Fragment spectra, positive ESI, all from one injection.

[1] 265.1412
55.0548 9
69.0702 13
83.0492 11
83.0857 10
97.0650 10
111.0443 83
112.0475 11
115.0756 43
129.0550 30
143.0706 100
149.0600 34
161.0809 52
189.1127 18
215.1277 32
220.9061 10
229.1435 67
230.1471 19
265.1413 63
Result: The ion is C13H22NaO4+. Another ion of the same compound would help confirm this. Eluted at 216 s.
Peak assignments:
  55.0548 C4H7+
  69.0702 C5H9+
  83.0492 C5H7O+
  83.0857 C6H11+
  97.0650 C6H9O+
  111.0443 C6H7O2+
  115.0756 C6H11O2+
  129.0550 C6H9O3+
  143.0706 C7H11O3+
  161.0809 C7H13O4+
  189.1127 C9H17O4+ (C4H5Na lost)
  215.1277 C11H19O4+ (C2H3Na lost)
  229.1435 C12H21O4+ (CHNa lost)
  265.1413 C13H22NaO4+ precursor

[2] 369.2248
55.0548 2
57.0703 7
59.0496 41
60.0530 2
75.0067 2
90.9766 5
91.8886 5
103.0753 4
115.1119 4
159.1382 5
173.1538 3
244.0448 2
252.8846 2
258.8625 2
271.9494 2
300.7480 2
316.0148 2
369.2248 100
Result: Ion C18H34NaO6+, likely [M+Na]+ of C18H34O6; structure open. Likely class: Fatty Acyls. Another ion of the same compound would help confirm this. Eluted at 262 s.
Peak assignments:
  55.0548 C4H7+
  57.0703 C4H9+
  59.0496 C3H7O+
  103.0753 C5H11O2+
  115.1119 C7H15O+
  159.1382 C9H19O2+
  173.1538 C10H21O2+
  369.2248 C18H34NaO6+ precursor

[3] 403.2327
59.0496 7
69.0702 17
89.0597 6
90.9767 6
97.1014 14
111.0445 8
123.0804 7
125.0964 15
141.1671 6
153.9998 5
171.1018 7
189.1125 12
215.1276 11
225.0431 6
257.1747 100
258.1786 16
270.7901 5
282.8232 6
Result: Ion C20H35O8+, likely [M+H]+ of C20H34O8; structure open. Eluted at 264 s.
Peak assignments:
  59.0496 C3H7O+
  69.0702 C5H9+
  89.0597 C4H9O2+
  97.1014 C7H13+
  111.0445 C6H7O2+
  123.0804 C8H11O+
  125.0964 C8H13O+
  171.1018 C9H15O3+
  189.1125 C9H17O4+
  215.1276 C11H19O4+
  257.1747 C14H25O4+
Structure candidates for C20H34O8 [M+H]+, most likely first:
  CC(C)(COC(=O)CCCCCCCC(=O)O)COC(=O)CCCCC(=O)O (in silico), p=0.18
  none of these, p=0.82

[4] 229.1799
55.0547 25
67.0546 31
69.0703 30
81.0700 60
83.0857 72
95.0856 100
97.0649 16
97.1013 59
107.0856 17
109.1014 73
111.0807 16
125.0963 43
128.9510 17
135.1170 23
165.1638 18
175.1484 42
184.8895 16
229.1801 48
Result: Level 3: related to FA 18:2;O, with -C5H8 (-68.0626 Da). Formula C13H24O3, [M+H]+. Treat the relationship as a lead only. Eluted at 268 s.
Peak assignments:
  55.0547 C4H7+
  67.0546 C5H7+
  69.0703 C5H9+
  81.0700 C6H9+
  83.0857 C6H11+
  95.0856 C7H11+
  97.0649 C6H9O+
  97.1013 C7H13+
  107.0856 C8H11+
  109.1014 C8H13+
  111.0807 C7H11O+
  125.0963 C8H13O+
  135.1170 C10H15+ (C3H10O3 lost)
  175.1484 C13H19+ (3 H2O lost)
  229.1801 C13H25O3+ precursor

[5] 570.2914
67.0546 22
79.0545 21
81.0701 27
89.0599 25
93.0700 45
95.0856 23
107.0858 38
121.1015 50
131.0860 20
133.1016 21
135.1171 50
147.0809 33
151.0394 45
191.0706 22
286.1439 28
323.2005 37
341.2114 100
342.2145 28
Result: The ion is C28H44NO11+. Eluted at 279 s.
Peak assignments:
  67.0546 C5H7+
  79.0545 C6H7+
  81.0701 C6H9+
  89.0599 C4H9O2+
  93.0700 C7H9+
  95.0856 C7H11+
  107.0858 C8H11+
  121.1015 C9H13+
  131.0860 C10H11+
  133.1016 C10H13+
  135.1171 C10H15+
  147.0809 C10H11O+
  151.0394 C8H7O3+
  191.0706 C11H11O3+
  286.1439 C17H20NO3+
  341.2114 C22H29O3+

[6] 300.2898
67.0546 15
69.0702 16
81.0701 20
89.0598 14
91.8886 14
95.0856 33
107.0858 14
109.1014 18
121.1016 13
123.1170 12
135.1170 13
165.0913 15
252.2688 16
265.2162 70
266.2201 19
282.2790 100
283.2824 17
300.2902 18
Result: The ion is C18H38NO2+. Possibly formed in the source. Eluted at 298 s.
Peak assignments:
  67.0546 C5H7+
  69.0702 C5H9+
  81.0701 C6H9+
  95.0856 C7H11+
  107.0858 C8H11+
  109.1014 C8H13+
  121.1016 C9H13+
  123.1170 C9H15+
  135.1170 C10H15+
  252.2688 C17H34N+ (CH4O2 lost)
  282.2790 C18H36NO+ (H2O lost)
  300.2902 C18H38NO2+ precursor

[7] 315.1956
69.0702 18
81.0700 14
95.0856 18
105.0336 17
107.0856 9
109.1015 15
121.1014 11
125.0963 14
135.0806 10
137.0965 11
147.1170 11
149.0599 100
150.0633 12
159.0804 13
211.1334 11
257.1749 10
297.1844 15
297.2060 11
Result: The ion is C20H27O3+. Eluted at 300 s.
Peak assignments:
  69.0702 C5H9+
  81.0700 C6H9+
  95.0856 C7H11+
  105.0336 C7H5O+
  107.0856 C8H11+
  109.1015 C8H13+
  121.1014 C9H13+
  125.0963 C8H13O+
  135.0806 C9H11O+
  137.0965 C9H13O+
  147.1170 C11H15+
  149.0599 C9H9O2+
  159.0804 C11H11O+
  211.1334 C12H19O3+
  297.1844 C20H25O2+ (H2O lost)

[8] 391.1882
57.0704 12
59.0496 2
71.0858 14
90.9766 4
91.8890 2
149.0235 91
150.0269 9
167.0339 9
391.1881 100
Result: Ion C23H28NaO4+, likely [M+Na]+ of C23H28O4; structure open. Another ion of the same compound would help confirm this. Eluted at 302 s.
Peak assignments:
  57.0704 C4H9+
  71.0858 C5H11+
  149.0235 C8H5O3+
  167.0339 C8H7O4+
  391.1881 C23H28NaO4+ precursor

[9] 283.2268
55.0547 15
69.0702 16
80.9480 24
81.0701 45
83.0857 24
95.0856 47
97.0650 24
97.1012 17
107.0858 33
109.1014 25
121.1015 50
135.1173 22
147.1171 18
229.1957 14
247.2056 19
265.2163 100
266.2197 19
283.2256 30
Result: The ion is C17H31O3+. Eluted at 324 s.
Peak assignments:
  55.0547 C4H7+
  69.0702 C5H9+
  81.0701 C6H9+
  83.0857 C6H11+
  95.0856 C7H11+
  97.0650 C6H9O+
  97.1012 C7H13+
  107.0858 C8H11+
  109.1014 C8H13+
  121.1015 C9H13+
  135.1173 C10H15+
  147.1171 C11H15+
  229.1957 C17H25+ (3 H2O lost)
  247.2056 C17H27O+ (2 H2O lost)
  265.2163 C17H29O2+ (H2O lost)
  283.2256 C17H31O3+ precursor

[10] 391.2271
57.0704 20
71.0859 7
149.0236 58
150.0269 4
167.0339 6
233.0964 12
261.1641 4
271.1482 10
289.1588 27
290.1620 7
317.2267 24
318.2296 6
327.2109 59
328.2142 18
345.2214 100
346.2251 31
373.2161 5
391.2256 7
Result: Tentative composition C26H31O3+. Eluted at 374 s.
Peak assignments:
  57.0704 C4H9+
  71.0859 C5H11+
  149.0236 C8H5O3+
  233.0964 C17H13O+
  261.1641 C20H21+
  271.1482 C21H19+
  289.1588 C21H21O+
  317.2267 C24H29+ (C2H2O3 lost)
  327.2109 C25H27+ (CH2O2 + H2O lost)
  345.2214 C25H29O+ (CH2O2 lost)
  373.2161 C26H29O2+ (H2O lost)
  391.2256 C26H31O3+ precursor

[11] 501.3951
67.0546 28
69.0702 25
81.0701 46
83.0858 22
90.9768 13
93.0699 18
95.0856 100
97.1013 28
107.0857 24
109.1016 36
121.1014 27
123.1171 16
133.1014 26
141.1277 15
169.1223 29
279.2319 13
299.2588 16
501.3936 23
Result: The ion is C32H53O4+. Eluted at 380 s.
Peak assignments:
  67.0546 C5H7+
  69.0702 C5H9+
  81.0701 C6H9+
  83.0858 C6H11+
  93.0699 C7H9+
  95.0856 C7H11+
  97.1013 C7H13+
  107.0857 C8H11+
  109.1016 C8H13+
  121.1014 C9H13+
  123.1171 C9H15+
  133.1014 C10H13+
  141.1277 C9H17O+
  169.1223 C10H17O2+
  279.2319 C18H31O2+
  299.2588 C18H35O3+
  501.3936 C32H53O4+ precursor

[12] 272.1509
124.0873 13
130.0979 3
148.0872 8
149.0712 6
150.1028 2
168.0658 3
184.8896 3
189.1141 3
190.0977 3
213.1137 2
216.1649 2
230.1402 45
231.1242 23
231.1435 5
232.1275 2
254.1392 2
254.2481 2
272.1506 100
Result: Ion C14H18N5O+; neutral C14H17N5O, RDBE 9; structure open. Eluted at 495 s.
Peak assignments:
  124.0873 C6H10N3+
  130.0979 C5H12N3O+
  148.0872 C8H10N3+
  149.0712 C8H9N2O+
  150.1028 C8H12N3+
  189.1141 C10H13N4+ (C4H5NO lost)
  190.0977 C10H12N3O+ (C4H6N2 lost)
  230.1402 C12H16N5+ (C2H2O lost)
  231.1242 C12H15N4O+ (C2H3N lost)
  272.1506 C14H18N5O+ precursor

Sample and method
Organism: Homo sapiens
MS platform: Q Exactive
Study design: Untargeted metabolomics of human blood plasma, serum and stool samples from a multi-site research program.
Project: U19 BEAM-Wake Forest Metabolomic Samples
